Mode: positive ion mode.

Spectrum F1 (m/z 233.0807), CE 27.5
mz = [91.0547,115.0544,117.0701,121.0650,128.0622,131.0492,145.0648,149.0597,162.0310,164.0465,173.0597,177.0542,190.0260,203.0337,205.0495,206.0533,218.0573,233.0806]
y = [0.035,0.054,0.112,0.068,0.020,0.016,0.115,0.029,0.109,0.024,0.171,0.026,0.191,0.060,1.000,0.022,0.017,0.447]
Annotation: Composition C13H13O4+; not identified further. Confidence 1.00.
Peak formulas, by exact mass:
  233.0806 = C13H13O4+ precursor
  205.0495 = C11H9O4+ (loss of C2H4)
  203.0337 = C11H7O4+ (loss of C2H6)
  190.0260 = C10H6O4+•
  173.0597 = C11H9O2+ (loss of C2H4O2)
  162.0310 = C9H6O3+•
  145.0648 = C10H9O+ (loss of C3H4O3)
  121.0650 = C8H9O+
  117.0701 = C9H9+
  115.0544 = C9H7+

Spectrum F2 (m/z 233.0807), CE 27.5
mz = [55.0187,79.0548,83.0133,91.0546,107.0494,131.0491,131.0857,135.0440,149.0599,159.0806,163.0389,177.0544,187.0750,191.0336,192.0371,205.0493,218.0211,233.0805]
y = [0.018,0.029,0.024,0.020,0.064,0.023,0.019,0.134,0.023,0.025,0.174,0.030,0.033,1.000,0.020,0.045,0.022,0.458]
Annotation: Composition C13H13O4+; not identified further. Confidence 0.99.
Peak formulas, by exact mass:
  233.0805 = C13H13O4+ precursor
  205.0493 = C11H9O4+ (loss of C2H4)
  191.0336 = C10H7O4+ (loss of C3H6)
  163.0389 = C9H7O3+ (loss of C4H6O)
  135.0440 = C8H7O2+ (loss of C5H6O2)
  107.0494 = C7H7O+

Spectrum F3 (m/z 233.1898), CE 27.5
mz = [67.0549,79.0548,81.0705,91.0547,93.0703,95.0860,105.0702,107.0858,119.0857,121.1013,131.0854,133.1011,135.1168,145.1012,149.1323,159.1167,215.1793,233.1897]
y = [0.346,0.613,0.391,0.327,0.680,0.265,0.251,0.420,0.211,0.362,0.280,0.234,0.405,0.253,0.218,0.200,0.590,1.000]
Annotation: Composition C16H25O+; not identified further. Confidence 1.00.
Peak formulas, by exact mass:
  233.1897 = C16H25O+ precursor
  215.1793 = C16H23+ (loss of H2O)
  159.1167 = C12H15+ (loss of C4H10O)
  149.1323 = C11H17+ (loss of C5H8O)
  145.1012 = C11H13+ (loss of C5H12O)
  135.1168 = C10H15+ (loss of C6H10O)
  133.1011 = C10H13+
  131.0854 = C10H11+
  121.1013 = C9H13+
  119.0857 = C9H11+
  107.0858 = C8H11+
  105.0702 = C8H9+
  95.0860 = C7H11+
  93.0703 = C7H9+
  91.0547 = C7H7+
  81.0705 = C6H9+
  79.0548 = C6H7+
  67.0549 = C5H7+

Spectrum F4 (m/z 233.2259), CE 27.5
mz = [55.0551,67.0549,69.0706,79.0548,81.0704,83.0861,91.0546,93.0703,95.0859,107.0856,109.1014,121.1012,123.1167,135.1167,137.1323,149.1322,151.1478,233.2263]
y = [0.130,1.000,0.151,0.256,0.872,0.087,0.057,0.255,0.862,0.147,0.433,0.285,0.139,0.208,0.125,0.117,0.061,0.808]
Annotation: Composition C17H29+; not identified further. Confidence 1.00.
Peak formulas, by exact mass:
  233.2263 = C17H29+ precursor
  151.1478 = C11H19+ (loss of C6H10)
  149.1322 = C11H17+ (loss of C6H12)
  137.1323 = C10H17+ (loss of C7H12)
  135.1167 = C10H15+ (loss of C7H14)
  123.1167 = C9H15+
  121.1012 = C9H13+
  109.1014 = C8H13+
  107.0856 = C8H11+
  95.0859 = C7H11+
  93.0703 = C7H9+
  91.0546 = C7H7+
  83.0861 = C6H11+
  81.0704 = C6H9+
  79.0548 = C6H7+
  69.0706 = C5H9+
  67.0549 = C5H7+
  55.0551 = C4H7+

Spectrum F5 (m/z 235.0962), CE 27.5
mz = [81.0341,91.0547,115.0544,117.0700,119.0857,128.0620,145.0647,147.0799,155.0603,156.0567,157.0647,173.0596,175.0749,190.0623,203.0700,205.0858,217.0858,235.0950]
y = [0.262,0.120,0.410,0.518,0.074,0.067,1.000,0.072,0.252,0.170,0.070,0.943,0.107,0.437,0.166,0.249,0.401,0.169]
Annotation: Likely formula C13H14O4 ([M+H]+, ion C13H15O4+). Confidence 0.74.
Peak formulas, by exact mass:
  235.0950 = C13H15O4+ precursor
  217.0858 = C13H13O3+ (loss of H2O)
  205.0858 = C12H13O3+ (loss of CH2O)
  203.0700 = C12H11O3+ (loss of CH4O)
  190.0623 = C11H10O3+•
  175.0749 = C11H11O2+ (loss of C2H4O2)
  173.0596 = C11H9O2+ (loss of C2H6O2)
  156.0567 = C11H8O+•
  147.0799 = C10H11O+ (loss of C3H4O3)
  145.0647 = C10H9O+ (loss of C3H6O3)
  119.0857 = C9H11+
  117.0700 = C9H9+
  115.0544 = C9H7+
  91.0547 = C7H7+
  81.0341 = C5H5O+

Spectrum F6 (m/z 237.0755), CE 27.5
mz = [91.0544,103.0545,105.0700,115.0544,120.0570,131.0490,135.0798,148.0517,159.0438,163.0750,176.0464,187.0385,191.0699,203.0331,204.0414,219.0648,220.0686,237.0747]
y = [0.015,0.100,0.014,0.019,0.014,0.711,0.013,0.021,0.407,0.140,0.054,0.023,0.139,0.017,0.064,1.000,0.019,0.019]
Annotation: Likely formula C12H12O5 ([M+H]+, ion C12H13O5+). Confidence 0.95.
Peak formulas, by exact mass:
  237.0747 = C12H13O5+ precursor
  219.0648 = C12H11O4+ (loss of H2O)
  191.0699 = C11H11O3+ (loss of CH2O2)
  163.0750 = C10H11O2+ (loss of C2H2O3)
  159.0438 = C10H7O2+ (loss of C2H6O3)
  131.0490 = C9H7O+
  103.0545 = C8H7+

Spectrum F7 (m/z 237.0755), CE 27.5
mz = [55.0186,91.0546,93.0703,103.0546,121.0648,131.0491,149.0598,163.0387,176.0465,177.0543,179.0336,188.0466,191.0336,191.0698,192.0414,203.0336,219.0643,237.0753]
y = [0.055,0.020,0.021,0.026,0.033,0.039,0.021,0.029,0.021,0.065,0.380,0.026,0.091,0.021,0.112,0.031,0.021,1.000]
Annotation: Likely formula C12H12O5 ([M+H]+, ion C12H13O5+). Confidence 0.93.
Peak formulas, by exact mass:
  237.0753 = C12H13O5+ precursor
  203.0336 = C11H7O4+ (loss of CH6O)
  192.0414 = C10H8O4+•
  191.0698 = C11H11O3+ (loss of CH2O2)
  191.0336 = C10H7O4+ (loss of C2H6O)
  179.0336 = C9H7O4+ (loss of C3H6O)
  177.0543 = C10H9O3+ (loss of C2H4O2)
  163.0387 = C9H7O3+ (loss of C3H6O2)
  149.0598 = C9H9O2+ (loss of C3H4O3)
  131.0491 = C9H7O+
  121.0648 = C8H9O+
  103.0546 = C8H7+
  93.0703 = C7H9+
  91.0546 = C7H7+
  55.0186 = C3H3O+

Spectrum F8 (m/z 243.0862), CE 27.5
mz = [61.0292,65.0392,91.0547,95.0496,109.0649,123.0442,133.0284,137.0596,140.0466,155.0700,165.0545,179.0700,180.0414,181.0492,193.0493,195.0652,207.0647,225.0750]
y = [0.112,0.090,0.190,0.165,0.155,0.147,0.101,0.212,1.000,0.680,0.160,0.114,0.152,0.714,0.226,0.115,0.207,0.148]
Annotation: Likely formula C11H14O6 ([M+H]+, ion C11H15O6+). Confidence 0.98.
Possible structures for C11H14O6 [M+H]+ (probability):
  2,3-dihydroxy-1-(4-hydroxy-3,5-dimethoxyphenyl)propan-1-one, COc1cc(C(=O)C(O)CO)cc(OC)c1O, p=0.48
  methyl 2-hydroxy-2-(4-hydroxy-3,5-dimethoxyphenyl)acetate, COC(=O)C(O)c1cc(OC)c(O)c(OC)c1, p=0.04
  something else, p=0.48
Peak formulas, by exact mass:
  225.0750 = C11H13O5+ (loss of H2O)
  207.0647 = C11H11O4+ (loss of 2 H2O)
  195.0652 = C10H11O4+ (loss of CH4O2)
  193.0493 = C10H9O4+ (loss of CH6O2)
  181.0492 = C9H9O4+ (loss of C2H6O2)
  180.0414 = C9H8O4+•
  179.0700 = C10H11O3+ (loss of CH2O2 + H2O)
  165.0545 = C9H9O3+ (loss of C2H6O3)
  155.0700 = C8H11O3+ (loss of C3H4O3)
  140.0466 = C7H8O3+•
  137.0596 = C8H9O2+
  133.0284 = C8H5O2+
  123.0442 = C7H7O2+
  109.0649 = C7H9O+
  95.0496 = C6H7O+
  91.0547 = C7H7+
  65.0392 = C5H5+
  61.0292 = C2H5O2+

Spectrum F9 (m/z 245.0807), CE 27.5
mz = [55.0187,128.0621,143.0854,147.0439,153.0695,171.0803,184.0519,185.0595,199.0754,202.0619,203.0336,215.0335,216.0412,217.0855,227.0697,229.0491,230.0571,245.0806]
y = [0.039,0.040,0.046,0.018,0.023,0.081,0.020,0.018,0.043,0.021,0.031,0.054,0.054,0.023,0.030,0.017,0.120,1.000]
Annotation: Likely formula C14H12O4 ([M+H]+, ion C14H13O4+). Confidence 0.97.
Peak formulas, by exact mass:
  245.0806 = C14H13O4+ precursor
  230.0571 = C13H10O4+•
  229.0491 = C13H9O4+ (loss of CH4)
  227.0697 = C14H11O3+ (loss of H2O)
  217.0855 = C13H13O3+ (loss of CO)
  216.0412 = C12H8O4+•
  215.0335 = C12H7O4+ (loss of C2H6)
  203.0336 = C11H7O4+ (loss of C3H6)
  202.0619 = C12H10O3+•
  199.0754 = C13H11O2+ (loss of CH2O2)
  185.0595 = C12H9O2+ (loss of C2H4O2)
  184.0519 = C12H8O2+•
  171.0803 = C12H11O+ (loss of C2H2O3)
  153.0695 = C12H9+ (loss of C2H4O4)
  147.0439 = C9H7O2+ (loss of C5H6O2)
  143.0854 = C11H11+
  128.0621 = C10H8+•
  55.0187 = C3H3O+

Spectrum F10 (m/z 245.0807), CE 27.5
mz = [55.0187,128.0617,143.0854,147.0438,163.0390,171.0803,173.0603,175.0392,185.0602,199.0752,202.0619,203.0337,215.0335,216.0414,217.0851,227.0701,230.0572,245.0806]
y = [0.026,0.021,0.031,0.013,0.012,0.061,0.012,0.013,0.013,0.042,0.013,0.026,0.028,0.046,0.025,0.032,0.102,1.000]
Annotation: Likely formula C14H12O4 ([M+H]+, ion C14H13O4+). Confidence 0.97.
Peak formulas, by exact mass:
  245.0806 = C14H13O4+ precursor
  230.0572 = C13H10O4+•
  227.0701 = C14H11O3+ (loss of H2O)
  217.0851 = C13H13O3+ (loss of CO)
  216.0414 = C12H8O4+•
  215.0335 = C12H7O4+ (loss of C2H6)
  203.0337 = C11H7O4+ (loss of C3H6)
  202.0619 = C12H10O3+•
  199.0752 = C13H11O2+ (loss of CH2O2)
  185.0602 = C12H9O2+ (loss of C2H4O2)
  175.0392 = C10H7O3+ (loss of C4H6O)
  173.0603 = C11H9O2+ (loss of C3H4O2)
  171.0803 = C12H11O+ (loss of C2H2O3)
  163.0390 = C9H7O3+ (loss of C5H6O)
  147.0438 = C9H7O2+ (loss of C5H6O2)
  143.0854 = C11H11+
  128.0617 = C10H8+•
  55.0187 = C3H3O+

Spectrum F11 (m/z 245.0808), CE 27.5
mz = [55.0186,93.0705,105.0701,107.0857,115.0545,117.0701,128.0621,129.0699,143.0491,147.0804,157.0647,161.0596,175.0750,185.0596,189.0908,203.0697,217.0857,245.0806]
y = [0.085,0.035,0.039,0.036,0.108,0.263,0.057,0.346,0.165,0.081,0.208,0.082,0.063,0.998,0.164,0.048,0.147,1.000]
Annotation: Composition C14H13O4+; not identified further. Confidence 0.99.
Peak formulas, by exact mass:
  245.0806 = C14H13O4+ precursor
  217.0857 = C13H13O3+ (loss of CO)
  203.0697 = C12H11O3+ (loss of C2H2O)
  189.0908 = C12H13O2+ (loss of C2O2)
  185.0596 = C12H9O2+ (loss of C2H4O2)
  175.0750 = C11H11O2+ (loss of C3H2O2)
  161.0596 = C10H9O2+ (loss of C4H4O2)
  157.0647 = C11H9O+ (loss of C3H4O3)
  147.0804 = C10H11O+ (loss of C4H2O3)
  143.0491 = C10H7O+
  129.0699 = C10H9+
  117.0701 = C9H9+
  115.0545 = C9H7+
  55.0186 = C3H3O+

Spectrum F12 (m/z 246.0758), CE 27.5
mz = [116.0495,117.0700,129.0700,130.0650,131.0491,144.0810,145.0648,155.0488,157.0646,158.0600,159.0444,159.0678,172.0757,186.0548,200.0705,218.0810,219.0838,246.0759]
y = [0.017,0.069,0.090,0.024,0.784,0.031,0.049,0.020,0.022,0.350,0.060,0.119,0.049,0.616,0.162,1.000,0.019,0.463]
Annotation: Composition C13H12NO4+; not identified further. Confidence 0.99.
Possible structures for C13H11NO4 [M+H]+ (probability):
  3-[4-(2,5-dioxopyrrol-3-yl)phenyl]propanoic acid, O=C(O)CCc1ccc(C2=CC(=O)NC2=O)cc1, p=0.17
  4-(4H-3,1-benzoxazin-6-yl)oxane-2,6-dione, O=C1CC(c2ccc3c(c2)COC=N3)CC(=O)O1, p=0.06
  something else, p=0.77
Peak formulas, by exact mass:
  246.0759 = C13H12NO4+ precursor
  218.0810 = C12H12NO3+ (loss of CO)
  200.0705 = C12H10NO2+ (loss of CH2O2)
  186.0548 = C11H8NO2+ (loss of C2H4O2)
  172.0757 = C11H10NO+ (loss of C2H2O3)
  159.0678 = C10H9NO+•
  159.0444 = C10H7O2+ (loss of C3H5NO2)
  158.0600 = C10H8NO+ (loss of C3H4O3)
  145.0648 = C10H9O+
  131.0491 = C9H7O+
  129.0700 = C10H9+
  117.0700 = C9H9+

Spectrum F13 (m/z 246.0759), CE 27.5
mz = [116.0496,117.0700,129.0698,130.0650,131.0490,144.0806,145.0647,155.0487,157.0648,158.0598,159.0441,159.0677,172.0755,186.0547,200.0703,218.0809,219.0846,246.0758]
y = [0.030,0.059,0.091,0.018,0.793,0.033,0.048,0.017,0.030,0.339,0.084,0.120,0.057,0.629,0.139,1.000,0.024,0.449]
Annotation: Composition C13H12NO4+; not identified further. Confidence 0.99.
Possible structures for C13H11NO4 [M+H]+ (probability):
  3-[4-(2,5-dioxopyrrol-3-yl)phenyl]propanoic acid, O=C(O)CCc1ccc(C2=CC(=O)NC2=O)cc1, p=0.17
  4-(4H-3,1-benzoxazin-6-yl)oxane-2,6-dione, O=C1CC(c2ccc3c(c2)COC=N3)CC(=O)O1, p=0.06
  something else, p=0.77
Peak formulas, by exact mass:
  246.0758 = C13H12NO4+ precursor
  218.0809 = C12H12NO3+ (loss of CO)
  200.0703 = C12H10NO2+ (loss of CH2O2)
  186.0547 = C11H8NO2+ (loss of C2H4O2)
  172.0755 = C11H10NO+ (loss of C2H2O3)
  159.0677 = C10H9NO+•
  159.0441 = C10H7O2+ (loss of C3H5NO2)
  158.0598 = C10H8NO+ (loss of C3H4O3)
  145.0647 = C10H9O+
  131.0490 = C9H7O+
  129.0698 = C10H9+
  117.0700 = C9H9+

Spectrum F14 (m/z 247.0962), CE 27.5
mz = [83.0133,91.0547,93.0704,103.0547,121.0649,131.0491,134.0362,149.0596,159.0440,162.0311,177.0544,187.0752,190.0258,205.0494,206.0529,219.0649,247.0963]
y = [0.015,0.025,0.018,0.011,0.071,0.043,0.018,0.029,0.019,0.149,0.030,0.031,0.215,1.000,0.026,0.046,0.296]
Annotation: Likely formula C14H14O4 ([M+H]+, ion C14H15O4+). Confidence 0.75.
Peak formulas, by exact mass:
  247.0963 = C14H15O4+ precursor
  219.0649 = C12H11O4+ (loss of C2H4)
  205.0494 = C11H9O4+ (loss of C3H6)
  190.0258 = C10H6O4+•
  162.0311 = C9H6O3+•
  131.0491 = C9H7O+
  121.0649 = C8H9O+

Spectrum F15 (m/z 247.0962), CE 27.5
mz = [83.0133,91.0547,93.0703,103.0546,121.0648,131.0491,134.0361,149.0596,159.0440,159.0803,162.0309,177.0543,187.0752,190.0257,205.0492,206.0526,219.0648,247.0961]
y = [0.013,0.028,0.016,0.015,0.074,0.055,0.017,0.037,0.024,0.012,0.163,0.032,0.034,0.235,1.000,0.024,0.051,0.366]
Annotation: Likely formula C14H14O4 ([M+H]+, ion C14H15O4+). Confidence 0.75.
Peak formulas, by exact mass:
  247.0961 = C14H15O4+ precursor
  219.0648 = C12H11O4+ (loss of C2H4)
  205.0492 = C11H9O4+ (loss of C3H6)
  190.0257 = C10H6O4+•
  162.0309 = C9H6O3+•
  131.0491 = C9H7O+
  121.0648 = C8H9O+

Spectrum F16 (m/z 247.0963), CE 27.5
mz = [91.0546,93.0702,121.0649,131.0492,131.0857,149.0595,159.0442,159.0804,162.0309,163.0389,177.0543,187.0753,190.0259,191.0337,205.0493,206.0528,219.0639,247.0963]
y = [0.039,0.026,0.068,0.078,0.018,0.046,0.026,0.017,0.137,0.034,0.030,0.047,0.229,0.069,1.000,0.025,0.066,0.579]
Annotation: Composition C14H15O4+; not identified further. Confidence 1.00.
Peak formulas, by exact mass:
  247.0963 = C14H15O4+ precursor
  205.0493 = C11H9O4+ (loss of C3H6)
  191.0337 = C10H7O4+ (loss of C4H8)
  190.0259 = C10H6O4+•
  187.0753 = C12H11O2+ (loss of C2H4O2)
  162.0309 = C9H6O3+•
  149.0595 = C9H9O2+ (loss of C5H6O2)
  131.0492 = C9H7O+
  121.0649 = C8H9O+

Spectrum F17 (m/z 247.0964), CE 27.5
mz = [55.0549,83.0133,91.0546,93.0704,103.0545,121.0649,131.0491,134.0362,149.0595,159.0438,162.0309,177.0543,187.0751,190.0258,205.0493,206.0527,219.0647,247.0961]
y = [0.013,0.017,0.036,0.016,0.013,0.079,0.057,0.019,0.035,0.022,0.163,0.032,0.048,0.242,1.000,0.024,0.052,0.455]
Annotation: Composition C14H15O4+; not identified further. Class: Coumarins and derivatives. Confidence 1.00.
Peak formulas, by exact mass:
  247.0961 = C14H15O4+ precursor
  219.0647 = C12H11O4+ (loss of C2H4)
  205.0493 = C11H9O4+ (loss of C3H6)
  190.0258 = C10H6O4+•
  187.0751 = C12H11O2+ (loss of C2H4O2)
  162.0309 = C9H6O3+•
  131.0491 = C9H7O+
  121.0649 = C8H9O+

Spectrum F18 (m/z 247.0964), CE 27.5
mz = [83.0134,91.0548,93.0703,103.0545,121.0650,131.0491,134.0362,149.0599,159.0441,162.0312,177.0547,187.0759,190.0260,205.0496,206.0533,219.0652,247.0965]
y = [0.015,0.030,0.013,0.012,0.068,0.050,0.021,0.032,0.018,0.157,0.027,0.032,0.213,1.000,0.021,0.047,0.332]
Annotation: Likely formula C14H14O4 ([M+H]+, ion C14H15O4+). Confidence 0.75.
Peak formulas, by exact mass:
  247.0965 = C14H15O4+ precursor
  219.0652 = C12H11O4+ (loss of C2H4)
  205.0496 = C11H9O4+ (loss of C3H6)
  190.0260 = C10H6O4+•
  162.0312 = C9H6O3+•
  131.0491 = C9H7O+
  121.0650 = C8H9O+

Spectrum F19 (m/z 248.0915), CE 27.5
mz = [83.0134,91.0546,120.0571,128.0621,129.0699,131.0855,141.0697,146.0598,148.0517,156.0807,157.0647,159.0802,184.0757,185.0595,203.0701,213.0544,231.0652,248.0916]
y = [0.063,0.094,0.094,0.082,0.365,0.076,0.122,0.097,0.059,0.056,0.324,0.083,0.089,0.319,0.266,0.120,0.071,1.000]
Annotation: Composition C13H14NO4+; not identified further. Confidence 1.00.
Peak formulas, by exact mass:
  248.0916 = C13H14NO4+ precursor
  231.0652 = C13H11O4+ (loss of NH3)
  213.0544 = C13H9O3+ (loss of H2O + NH3)
  203.0701 = C12H11O3+ (loss of CH3NO)
  185.0595 = C12H9O2+ (loss of CH5NO2)
  184.0757 = C12H10NO+ (loss of CH2O2 + H2O)
  159.0802 = C11H11O+ (loss of C2H3NO3)
  157.0647 = C11H9O+ (loss of C2H5NO3)
  156.0807 = C11H10N+ (loss of C2H4O4)
  148.0517 = C9H8O2+•
  146.0598 = C9H8NO+
  141.0697 = C11H9+
  131.0855 = C10H11+
  129.0699 = C10H9+
  128.0621 = C10H8+•
  120.0571 = C8H8O+•
  91.0546 = C7H7+
  83.0134 = C4H3O2+

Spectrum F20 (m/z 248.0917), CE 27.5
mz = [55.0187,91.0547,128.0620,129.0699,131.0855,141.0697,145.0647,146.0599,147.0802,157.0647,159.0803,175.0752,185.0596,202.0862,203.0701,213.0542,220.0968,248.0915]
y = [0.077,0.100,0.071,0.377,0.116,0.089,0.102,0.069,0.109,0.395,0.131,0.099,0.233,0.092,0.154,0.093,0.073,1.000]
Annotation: Composition C13H14NO4+; not identified further. Confidence 1.00.
Peak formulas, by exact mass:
  248.0915 = C13H14NO4+ precursor
  220.0968 = C12H14NO3+ (loss of CO)
  213.0542 = C13H9O3+ (loss of H2O + NH3)
  203.0701 = C12H11O3+ (loss of CH3NO)
  202.0862 = C12H12NO2+ (loss of CH2O2)
  185.0596 = C12H9O2+ (loss of CH5NO2)
  175.0752 = C11H11O2+ (loss of C2H3NO2)
  159.0803 = C11H11O+ (loss of C2H3NO3)
  157.0647 = C11H9O+ (loss of C2H5NO3)
  147.0802 = C10H11O+
  146.0599 = C9H8NO+
  145.0647 = C10H9O+
  141.0697 = C11H9+
  131.0855 = C10H11+
  129.0699 = C10H9+
  128.0620 = C10H8+•
  91.0547 = C7H7+
  55.0187 = C3H3O+

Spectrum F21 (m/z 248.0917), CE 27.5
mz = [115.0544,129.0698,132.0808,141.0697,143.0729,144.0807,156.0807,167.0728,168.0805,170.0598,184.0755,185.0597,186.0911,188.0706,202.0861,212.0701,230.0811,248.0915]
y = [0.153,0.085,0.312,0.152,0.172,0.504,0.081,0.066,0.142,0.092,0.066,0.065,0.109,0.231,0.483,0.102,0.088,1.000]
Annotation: Likely formula C13H13NO4 ([M+H]+, ion C13H14NO4+). Confidence 0.84.
Peak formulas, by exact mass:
  248.0915 = C13H14NO4+ precursor
  230.0811 = C13H12NO3+ (loss of H2O)
  212.0701 = C13H10NO2+ (loss of 2 H2O)
  202.0861 = C12H12NO2+ (loss of CH2O2)
  188.0706 = C11H10NO2+ (loss of C2H4O2)
  186.0911 = C12H12NO+ (loss of CH2O3)
  185.0597 = C12H9O2+ (loss of CH5NO2)
  184.0755 = C12H10NO+ (loss of CH2O2 + H2O)
  170.0598 = C11H8NO+ (loss of C2H6O3)
  168.0805 = C12H10N+ (loss of CH4O4)
  167.0728 = C12H9N+•
  156.0807 = C11H10N+ (loss of C2H4O4)
  144.0807 = C10H10N+
  143.0729 = C10H9N+•
  141.0697 = C11H9+
  132.0808 = C9H10N+
  129.0698 = C10H9+
  115.0544 = C9H7+

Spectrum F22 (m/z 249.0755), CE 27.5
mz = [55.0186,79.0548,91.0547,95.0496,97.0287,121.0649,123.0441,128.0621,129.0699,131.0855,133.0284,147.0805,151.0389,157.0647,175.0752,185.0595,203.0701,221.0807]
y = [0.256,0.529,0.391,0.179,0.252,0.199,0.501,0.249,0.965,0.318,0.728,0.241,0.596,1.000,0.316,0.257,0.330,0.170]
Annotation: Composition C13H13O5+; not identified further. Confidence 1.00.
Peak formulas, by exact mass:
  221.0807 = C12H13O4+ (loss of CO)
  203.0701 = C12H11O3+ (loss of CH2O2)
  185.0595 = C12H9O2+ (loss of CH2O2 + H2O)
  175.0752 = C11H11O2+ (loss of C2H2O3)
  157.0647 = C11H9O+ (loss of C2H4O4)
  151.0389 = C8H7O3+ (loss of C5H6O2)
  147.0805 = C10H11O+
  133.0284 = C8H5O2+
  131.0855 = C10H11+
  129.0699 = C10H9+
  128.0621 = C10H8+•
  123.0441 = C7H7O2+
  121.0649 = C8H9O+
  97.0287 = C5H5O2+
  95.0496 = C6H7O+
  91.0547 = C7H7+
  79.0548 = C6H7+
  55.0186 = C3H3O+

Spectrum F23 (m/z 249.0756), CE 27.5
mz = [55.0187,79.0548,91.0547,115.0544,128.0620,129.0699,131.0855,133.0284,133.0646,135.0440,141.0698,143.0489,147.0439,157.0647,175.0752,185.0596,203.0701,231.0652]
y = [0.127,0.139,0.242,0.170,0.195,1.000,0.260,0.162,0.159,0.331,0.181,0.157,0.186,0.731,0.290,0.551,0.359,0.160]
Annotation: Composition C13H13O5+; not identified further. Confidence 1.00.
Peak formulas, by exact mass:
  231.0652 = C13H11O4+ (loss of H2O)
  203.0701 = C12H11O3+ (loss of CH2O2)
  185.0596 = C12H9O2+ (loss of CH2O2 + H2O)
  175.0752 = C11H11O2+ (loss of C2H2O3)
  157.0647 = C11H9O+ (loss of C2H4O4)
  147.0439 = C9H7O2+
  143.0489 = C10H7O+
  141.0698 = C11H9+
  135.0440 = C8H7O2+
  133.0646 = C9H9O+
  133.0284 = C8H5O2+
  131.0855 = C10H11+
  129.0699 = C10H9+
  128.0620 = C10H8+•
  115.0544 = C9H7+
  91.0547 = C7H7+
  79.0548 = C6H7+
  55.0187 = C3H3O+

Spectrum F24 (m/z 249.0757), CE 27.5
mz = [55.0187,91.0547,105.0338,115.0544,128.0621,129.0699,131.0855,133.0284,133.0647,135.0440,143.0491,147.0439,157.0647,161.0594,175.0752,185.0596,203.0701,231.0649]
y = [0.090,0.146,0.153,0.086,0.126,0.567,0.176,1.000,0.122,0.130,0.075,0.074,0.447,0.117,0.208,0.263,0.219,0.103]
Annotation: Composition C13H13O5+; not identified further. Confidence 1.00.
Peak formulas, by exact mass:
  231.0649 = C13H11O4+ (loss of H2O)
  203.0701 = C12H11O3+ (loss of CH2O2)
  185.0596 = C12H9O2+ (loss of CH2O2 + H2O)
  175.0752 = C11H11O2+ (loss of C2H2O3)
  161.0594 = C10H9O2+ (loss of C3H4O3)
  157.0647 = C11H9O+ (loss of C2H4O4)
  147.0439 = C9H7O2+
  143.0491 = C10H7O+
  135.0440 = C8H7O2+
  133.0647 = C9H9O+
  133.0284 = C8H5O2+
  131.0855 = C10H11+
  129.0699 = C10H9+
  128.0621 = C10H8+•
  115.0544 = C9H7+
  105.0338 = C7H5O+
  91.0547 = C7H7+
  55.0187 = C3H3O+

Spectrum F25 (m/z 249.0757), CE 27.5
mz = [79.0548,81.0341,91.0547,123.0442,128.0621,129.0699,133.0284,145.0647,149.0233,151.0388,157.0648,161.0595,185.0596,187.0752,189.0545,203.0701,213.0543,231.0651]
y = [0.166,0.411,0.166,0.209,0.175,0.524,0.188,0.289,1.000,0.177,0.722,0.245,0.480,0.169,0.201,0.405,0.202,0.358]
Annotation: Composition C13H13O5+; not identified further. Confidence 1.00.
Peak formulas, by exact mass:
  231.0651 = C13H11O4+ (loss of H2O)
  213.0543 = C13H9O3+ (loss of 2 H2O)
  203.0701 = C12H11O3+ (loss of CH2O2)
  189.0545 = C11H9O3+ (loss of C2H4O2)
  187.0752 = C12H11O2+ (loss of CH2O3)
  185.0596 = C12H9O2+ (loss of CH2O2 + H2O)
  161.0595 = C10H9O2+ (loss of C3H4O3)
  157.0648 = C11H9O+ (loss of C2H4O4)
  151.0388 = C8H7O3+ (loss of C5H6O2)
  149.0233 = C8H5O3+
  145.0647 = C10H9O+
  133.0284 = C8H5O2+
  129.0699 = C10H9+
  128.0621 = C10H8+•
  123.0442 = C7H7O2+
  91.0547 = C7H7+
  81.0341 = C5H5O+
  79.0548 = C6H7+

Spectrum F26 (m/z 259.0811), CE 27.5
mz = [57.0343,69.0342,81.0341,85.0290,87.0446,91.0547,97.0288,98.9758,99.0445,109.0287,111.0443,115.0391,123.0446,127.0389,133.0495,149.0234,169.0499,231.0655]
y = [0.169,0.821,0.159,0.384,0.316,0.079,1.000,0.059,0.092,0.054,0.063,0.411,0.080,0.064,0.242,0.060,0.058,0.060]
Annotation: Composition C11H15O7+; not identified further. Confidence 1.00.
Peak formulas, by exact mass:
  169.0499 = C8H9O4+ (loss of C3H6O3)
  149.0234 = C8H5O3+
  133.0495 = C5H9O4+
  127.0389 = C6H7O3+
  123.0446 = C7H7O2+
  115.0391 = C5H7O3+
  111.0443 = C6H7O2+
  109.0287 = C6H5O2+
  99.0445 = C5H7O2+
  97.0288 = C5H5O2+
  91.0547 = C7H7+
  87.0446 = C4H7O2+
  85.0290 = C4H5O2+
  81.0341 = C5H5O+
  69.0342 = C4H5O+
  57.0343 = C3H5O+

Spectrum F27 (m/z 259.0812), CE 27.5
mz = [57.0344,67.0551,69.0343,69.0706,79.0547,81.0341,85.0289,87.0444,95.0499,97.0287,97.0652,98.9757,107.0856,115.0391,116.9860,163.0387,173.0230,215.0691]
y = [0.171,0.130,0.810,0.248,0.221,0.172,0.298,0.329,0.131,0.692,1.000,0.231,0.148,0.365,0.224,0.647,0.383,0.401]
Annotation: Composition C11H15O7+; not identified further. Confidence 0.92.
Peak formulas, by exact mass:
  163.0387 = C9H7O3+ (loss of C2H8O4)
  115.0391 = C5H7O3+
  107.0856 = C8H11+
  97.0652 = C6H9O+
  97.0287 = C5H5O2+
  95.0499 = C6H7O+
  87.0444 = C4H7O2+
  85.0289 = C4H5O2+
  81.0341 = C5H5O+
  79.0547 = C6H7+
  69.0706 = C5H9+
  69.0343 = C4H5O+
  67.0551 = C5H7+
  57.0344 = C3H5O+

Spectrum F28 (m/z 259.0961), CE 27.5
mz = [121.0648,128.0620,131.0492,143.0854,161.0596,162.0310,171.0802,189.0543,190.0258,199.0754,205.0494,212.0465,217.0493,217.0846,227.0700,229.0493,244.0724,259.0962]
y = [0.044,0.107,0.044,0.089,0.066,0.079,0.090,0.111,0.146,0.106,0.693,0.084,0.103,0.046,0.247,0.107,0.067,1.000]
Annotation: Level 4: C15H15O4+.
Peak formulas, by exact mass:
  259.0962 = C15H15O4+ precursor
  229.0493 = C13H9O4+ (loss of C2H6)
  227.0700 = C14H11O3+ (loss of CH4O)
  217.0493 = C12H9O4+ (loss of C3H6)
  212.0465 = C13H8O3+•
  205.0494 = C11H9O4+ (loss of C4H6)
  199.0754 = C13H11O2+ (loss of C2H4O2)
  190.0258 = C10H6O4+•
  189.0543 = C11H9O3+ (loss of C4H6O)
  171.0802 = C12H11O+ (loss of C3H4O3)
  162.0310 = C9H6O3+•
  161.0596 = C10H9O2+ (loss of C5H6O2)
  143.0854 = C11H11+
  131.0492 = C9H7O+
  128.0620 = C10H8+•
  121.0648 = C8H9O+

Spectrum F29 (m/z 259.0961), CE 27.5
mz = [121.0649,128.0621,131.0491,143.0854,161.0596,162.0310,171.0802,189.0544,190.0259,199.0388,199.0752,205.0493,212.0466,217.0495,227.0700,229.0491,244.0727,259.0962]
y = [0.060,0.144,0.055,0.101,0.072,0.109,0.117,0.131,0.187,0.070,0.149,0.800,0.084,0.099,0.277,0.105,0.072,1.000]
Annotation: Composition C15H15O4+; not identified further. Confidence 1.00.
Peak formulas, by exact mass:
  259.0962 = C15H15O4+ precursor
  229.0491 = C13H9O4+ (loss of C2H6)
  227.0700 = C14H11O3+ (loss of CH4O)
  217.0495 = C12H9O4+ (loss of C3H6)
  212.0466 = C13H8O3+•
  205.0493 = C11H9O4+ (loss of C4H6)
  199.0752 = C13H11O2+ (loss of C2H4O2)
  199.0388 = C12H7O3+ (loss of C3H8O)
  190.0259 = C10H6O4+•
  189.0544 = C11H9O3+ (loss of C4H6O)
  171.0802 = C12H11O+ (loss of C3H4O3)
  162.0310 = C9H6O3+•
  161.0596 = C10H9O2+ (loss of C5H6O2)
  143.0854 = C11H11+
  131.0491 = C9H7O+
  128.0621 = C10H8+•
  121.0649 = C8H9O+

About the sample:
Organism listed for the study: Clematis chinensis
Mass spectrometer: Q Exactive
Dataset: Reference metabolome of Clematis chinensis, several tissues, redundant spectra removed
